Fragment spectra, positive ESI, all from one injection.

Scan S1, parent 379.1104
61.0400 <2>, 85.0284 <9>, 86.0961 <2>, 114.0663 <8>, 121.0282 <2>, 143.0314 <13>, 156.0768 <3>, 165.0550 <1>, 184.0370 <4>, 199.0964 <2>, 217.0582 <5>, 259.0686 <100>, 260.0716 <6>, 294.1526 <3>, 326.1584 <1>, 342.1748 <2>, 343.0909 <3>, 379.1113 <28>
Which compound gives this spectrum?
Ion C15H20N2NaO8+, likely [M+Na]+ of C15H20N2O8; structure open. Eluted at 36 s.

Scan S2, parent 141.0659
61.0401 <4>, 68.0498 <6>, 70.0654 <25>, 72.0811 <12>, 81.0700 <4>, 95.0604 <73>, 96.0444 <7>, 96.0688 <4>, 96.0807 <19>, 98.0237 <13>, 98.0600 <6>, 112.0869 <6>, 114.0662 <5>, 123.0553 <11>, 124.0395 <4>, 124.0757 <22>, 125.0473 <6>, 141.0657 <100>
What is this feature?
Ion C6H9N2O2+, likely [M+H]+ of C6H8N2O2; structure open. Eluted at 25 s.

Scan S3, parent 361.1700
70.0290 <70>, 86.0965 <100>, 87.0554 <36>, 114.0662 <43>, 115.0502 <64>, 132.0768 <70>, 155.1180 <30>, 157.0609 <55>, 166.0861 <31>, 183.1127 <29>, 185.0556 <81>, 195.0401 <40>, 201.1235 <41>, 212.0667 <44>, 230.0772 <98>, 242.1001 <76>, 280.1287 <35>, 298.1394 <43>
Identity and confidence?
Ion C14H25N4O7+, likely [M+H]+ of C14H24N4O7; structure open. Eluted at 32 s.

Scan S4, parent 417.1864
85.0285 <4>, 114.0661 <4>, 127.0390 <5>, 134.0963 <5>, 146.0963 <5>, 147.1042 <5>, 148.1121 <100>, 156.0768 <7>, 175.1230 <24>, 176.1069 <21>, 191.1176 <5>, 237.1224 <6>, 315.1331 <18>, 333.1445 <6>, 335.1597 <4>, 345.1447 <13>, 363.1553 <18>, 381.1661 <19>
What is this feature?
C18H29N2O9+ fits the precursor and fragments; [M+H]+ of C18H28N2O9. Structure not assigned. Eluted at 37 s.

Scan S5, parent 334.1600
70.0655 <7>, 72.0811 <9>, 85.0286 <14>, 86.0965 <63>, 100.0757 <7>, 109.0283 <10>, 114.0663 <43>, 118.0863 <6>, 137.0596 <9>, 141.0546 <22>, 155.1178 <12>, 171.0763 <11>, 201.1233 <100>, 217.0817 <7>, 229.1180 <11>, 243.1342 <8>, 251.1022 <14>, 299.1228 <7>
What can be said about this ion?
Main product ions: 251.1022 C12H15N2O4+, 201.1233 C9H17N2O3+, 141.0546 C7H9O3+, 114.0663 C4H8N3O+, 86.0965 C5H12N+, 85.0286 C4H5O2+. Ion C13H24N3O7+, likely [M+H]+ of C13H23N3O7; structure open. Eluted at 27 s.

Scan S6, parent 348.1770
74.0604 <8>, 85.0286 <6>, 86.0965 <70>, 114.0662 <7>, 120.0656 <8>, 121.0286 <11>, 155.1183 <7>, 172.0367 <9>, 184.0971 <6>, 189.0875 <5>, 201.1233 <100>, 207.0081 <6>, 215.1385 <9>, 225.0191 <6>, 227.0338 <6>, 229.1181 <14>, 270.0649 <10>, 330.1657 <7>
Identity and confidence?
Ion C14H26N3O7+, likely [M+H]+ of C14H25N3O7; structure open. Eluted at 39 s.

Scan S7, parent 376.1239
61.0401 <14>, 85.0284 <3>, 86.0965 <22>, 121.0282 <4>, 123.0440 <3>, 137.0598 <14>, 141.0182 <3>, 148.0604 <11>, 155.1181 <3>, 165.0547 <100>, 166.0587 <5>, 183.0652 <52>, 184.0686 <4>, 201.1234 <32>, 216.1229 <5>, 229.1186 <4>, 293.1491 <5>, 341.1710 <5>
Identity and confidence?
The ion is C15H22NO10+. Likely class: Organooxygen compounds. Eluted at 36 s.

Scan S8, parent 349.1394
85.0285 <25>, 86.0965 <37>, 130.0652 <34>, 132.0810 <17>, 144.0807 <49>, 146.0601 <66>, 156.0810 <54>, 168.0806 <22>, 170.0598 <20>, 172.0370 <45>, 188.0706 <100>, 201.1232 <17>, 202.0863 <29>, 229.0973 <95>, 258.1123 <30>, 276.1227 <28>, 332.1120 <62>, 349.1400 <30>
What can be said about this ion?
Assigned ions: 229.0973 C13H13N2O2+, 188.0706 C11H10NO2+, 146.0601 C9H8NO+. Ion C17H21N2O6+, likely [M+H]+ of C17H20N2O6; structure open. Eluted at 43 s.

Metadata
Species: Homo sapiens
Instrument: Q Exactive
Preparation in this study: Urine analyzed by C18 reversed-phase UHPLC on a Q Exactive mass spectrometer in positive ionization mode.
Method: C18 RP-UHPLC positive mode, Q Exactive
Clinical group: type 1 diabetes
Material: urine
Project: SEED Grants - - Urine
Keywords: GNPS, Urine, SEED Grants, Metabolomics
MassIVE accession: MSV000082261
